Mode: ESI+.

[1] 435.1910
Very strong (50-100%): m/z 104.053 [C4H10NS+], 435.190 [precursor], 70.065 [C4H8N+], 171.112 [C8H15N2O2+], 199.108 [C9H15N2O3+], 334.143 [C13H24N3O5S+]
Strong (20-50%): m/z 201.105 [C9H17N2OS+], 153.102 [C8H13N2O+], 237.090, 229.100 [C10H17N2O2S+]
Medium (5-20%): m/z 330.147 [C14H24N3O4S+], 74.060 [C3H8NO+], 56.050 [C3H6N+], 417.179 [C17H29N4O6S+ (loss of H2O)]
-> C17H31N4O7S+; most likely C17H30N4O7S as [M+H]+. No structure assigned. Likely class: Polypeptides. (p = 1.00). Eluted at 225 s.
Structure candidates for C17H30N4O7S [M+H]+, most likely first: 22% CSCCC(NC(=O)C1CCCN1C(=O)C(N)C(C)O)C(=O)NC(CO)C(=O)O (in silico) | 78% none of these

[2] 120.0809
Very strong (50-100%): m/z 120.081 [precursor]
Medium (5-20%): m/z 103.054 [C8H7+ (loss of NH3)], 84.960, 93.070 [C7H9+ (loss of HCN)]
Weak (0-5%): m/z 104.057, 102.970, 102.091, 91.054 [C7H7+ (loss of CH3N)], 111.023, 104.949
-> The ion is C8H10N+. (p = 0.92). Eluted at 202 s.

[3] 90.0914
Very strong (50-100%): m/z 73.065 [C4H9O+ (loss of NH3)], 55.054 [C4H7+ (loss of H2O + NH3)]
Strong (20-50%): m/z 90.091 [precursor]
Medium (5-20%): m/z 72.937
Weak (0-5%): m/z 72.080, 74.068
-> The ion is C4H12NO+. (p = 1.00). Eluted at 43 s.
Structure candidates for C4H11NO [M+H]+, most likely first: 12% 4-Amino-1-butanol, NCCCCO | 88% none of these

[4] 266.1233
Very strong (50-100%): m/z 248.113 [C10H18NO6+ (loss of H2O)]
Strong (20-50%): m/z 230.103 [C10H16NO5+ (loss of 2 H2O)], 266.124 [precursor]
Medium (5-20%): m/z 98.060 [C5H8NO+], 182.081 [C9H12NO3+ (loss of CH8O4)], 80.948, 116.070 [C5H10NO2+], 164.921, 87.044 [C4H7O2+], 86.060 [C4H8NO+], 97.028 [C5H5O2+]
Weak (0-5%): m/z 194.082 [C10H12NO3+ (loss of H8O4)], 128.070 [C6H10NO2+], 249.117
-> C10H20NO7+; most likely C10H19NO7 as [M+H]+. No structure assigned. Likely class: Carboxylic acids and derivatives. (p = 0.97). Eluted at 41 s.
Structure candidates for C10H19NO7 [M+H]+, most likely first: 30% 1-[(3-carboxypropyl)amino]-1-deoxy-fructofuranose, O=C(O)CCCNCC1(O)OC(CO)C(O)C1O | 9% O=C(O)CCCNCC1(O)OCC(O)C(O)C1O | 6% O=C(O)CCCNC1C(O)OC(CO)C(O)C1O | 4% O=C(O)CCCNCC(=O)C(O)C(O)C(O)CO | 3% O=C(O)CCCNCC1OC(O)(CO)C(O)C1O | 48% none of these

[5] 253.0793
Very strong (50-100%): m/z 253.079 [precursor], 156.026 [C4H7NNaO4+ (loss of C5H7NO)], 138.052 [C5H9NNaO2+]
Medium (5-20%): m/z 98.984
Weak (0-5%): m/z 234.952, 84.960, 208.979, 168.179
-> C9H14N2NaO5+; most likely C9H14N2O5 as [M+Na]+. No structure assigned. Likely class: Carboxylic acids and derivatives. (p = 0.99). Eluted at 67 s.
Structure candidates for C9H14N2O5 [M+Na]+, most likely first: 24% Aspartyl-proline, NC(CC(=O)O)C(=O)N1CCCC1C(=O)O | 4% H-Pro-Asp-OH, O=C(O)CC(NC(=O)C1CCCN1)C(=O)O | 72% none of these

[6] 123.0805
Very strong (50-100%): m/z 123.080 [precursor], 95.049 [C6H7O+ (loss of C2H4)]
Strong (20-50%): m/z 81.070 [C6H9+ (loss of C2H2O)]
Medium (5-20%): m/z 113.019, 99.003, 90.903, 80.049, 86.955, 95.085 [C7H11+ (loss of CO)], 79.054 [C6H7+ (loss of C2H4O)], 96.044, 72.937, 67.054 [C5H7+ (loss of C3H4O)], 90.947
-> C8H11O+; most likely C8H10O as [M+H]+. No structure assigned. (p = 0.95). Eluted at 91 s.
Structure candidates for C8H10O [M+H]+, most likely first: 24% 4-Ethylphenol, CCc1ccc(O)cc1 | 15% 2-Ethylphenol, CCc1ccccc1O | 8% Ethyl phenyl ether, CCOc1ccccc1 | 8% 3-Ethylphenol, CCc1cccc(O)c1 | 45% none of these

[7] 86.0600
Very strong (50-100%): m/z 86.060 [precursor]
Strong (20-50%): m/z 69.033 [C4H5O+ (loss of NH3)]
Medium (5-20%): m/z 71.073
Weak (0-5%): m/z 68.050 [C4H6N+ (loss of H2O)], 58.037, 58.065, 56.050, 70.036
-> The ion is C4H8NO+. (p = 1.00). Eluted at 38 s.

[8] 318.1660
Very strong (50-100%): m/z 229.118 [C10H17N2O4+ (loss of C3H7NO2)], 72.081 [C4H10N+], 201.123 [C9H17N2O3+], 201.086
Strong (20-50%): m/z 102.055 [C4H8NO2+]
Medium (5-20%): m/z 219.098 [C8H15N2O5+ (loss of C5H9NO)], 90.055 [C3H8NO2+], 84.044 [C4H6NO+], 183.112 [C9H15N2O2+], 155.080 [C7H11N2O2+]
Weak (0-5%): m/z 230.122, 55.054
-> C13H24N3O6+; most likely C13H23N3O6 as [M+H]+. No structure assigned. (p = 0.99). Eluted at 189 s.
Structure candidates for C13H23N3O6 [M+H]+, most likely first: 45% Val-Glu-Ala, CC(NC(=O)C(CCC(=O)O)NC(=O)C(N)C(C)C)C(=O)O | 7% Val-Ala-Glu, CC(NC(=O)C(N)C(C)C)C(=O)NC(CCC(=O)O)C(=O)O | 48% none of these

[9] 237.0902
Very strong (50-100%): m/z 104.053 [C4H10NS+]
Strong (20-50%): m/z 222.975, 72.081 [C4H10N+], 192.964, 206.979, 56.050 [C3H6N+]
Medium (5-20%): m/z 204.964, 188.969, 174.954, 237.087, 218.984, 208.957, 61.011 [C2H5S+], 136.062
-> C8H17N2O4S+; most likely C8H16N2O4S as [M+H]+. No structure assigned. (p = 1.00). Eluted at 61 s.
Structure candidates for C8H16N2O4S [M+H]+, most likely first: 49% CSCCC(N)C(=O)NC(CO)C(=O)O | 51% none of these

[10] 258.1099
Very strong (50-100%): m/z 104.107 [C5H14NO+]
Strong (20-50%): m/z 258.110 [precursor]
Medium (5-20%): m/z 164.930, 125.000 [C2H6O4P+], 184.073 [C5H15NO4P+ (loss of C3H6O2)], 80.948, 82.945, 86.096 [C5H12N+], 199.991
Weak (0-5%): m/z 84.044, 223.050, 222.887, 142.947, 131.002
-> The ion is C8H21NO6P+. Likely class: Glycerophospholipids. (p = 1.00). Eluted at 40 s.

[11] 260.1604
Very strong (50-100%): m/z 242.150 [C11H20N3O3+ (loss of H2O)]
Strong (20-50%): m/z 243.134 [C11H19N2O4+ (loss of NH3)], 197.128 [C10H17N2O2+ (loss of CH5NO2)], 132.102 [C6H14NO2+], 86.096 [C5H12N+], 84.044 [C4H6NO+], 83.060 [C4H7N2+]
Medium (5-20%): m/z 183.912, 227.938, 213.922, 196.144 [C10H18N3O+ (loss of CH2O2 + H2O)], 242.929, 201.924, 101.071 [C4H9N2O+]
-> C11H22N3O4+; most likely C11H21N3O4 as [M+H]+. No structure assigned. Likely class: Carboxylic acids and derivatives. (p = 0.95). Eluted at 224 s.
Structure candidates for C11H21N3O4 [M+H]+, most likely first: 10% Gln-Ile, CCC(C)C(NC(=O)C(N)CCC(N)=O)C(=O)O | 6% Gln-Leu, CC(C)CC(NC(=O)C(N)CCC(N)=O)C(=O)O | 84% none of these

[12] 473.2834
Very strong (50-100%): m/z 473.283 [precursor]
Medium (5-20%): m/z 345.224 [C14H29N6O4+], 286.151 [C11H20N5O4+], 175.119 [C6H15N4O2+], 72.081 [C4H10N+], 70.065 [C4H8N+], 456.257 [C19H34N7O6+ (loss of NH3)], 147.076 [C5H11N2O3+], 112.087 [C5H10N3+], 327.214 [C14H27N6O3+], 115.087 [C5H11N2O+], 143.119 [C7H15N2O+]
Weak (0-5%): m/z 171.113 [C8H15N2O2+], 225.172
-> C19H37N8O6+; most likely C19H36N8O6 as [M+H]+. No structure assigned. Likely class: Polypeptides. (p = 0.99). Eluted at 127 s.
Structure candidates for C19H36N8O6 [M+H]+, most likely first: 11% CC(NC(=O)C(N)C(C)C)C(=O)NC(CCCNC(=N)N)C(=O)NC(CCC(N)=O)C(=O)O (in silico) | 89% none of these

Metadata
Source: Mus musculus
Instrument: Q Exactive HF
Sample: material: pancreatic islets
Study: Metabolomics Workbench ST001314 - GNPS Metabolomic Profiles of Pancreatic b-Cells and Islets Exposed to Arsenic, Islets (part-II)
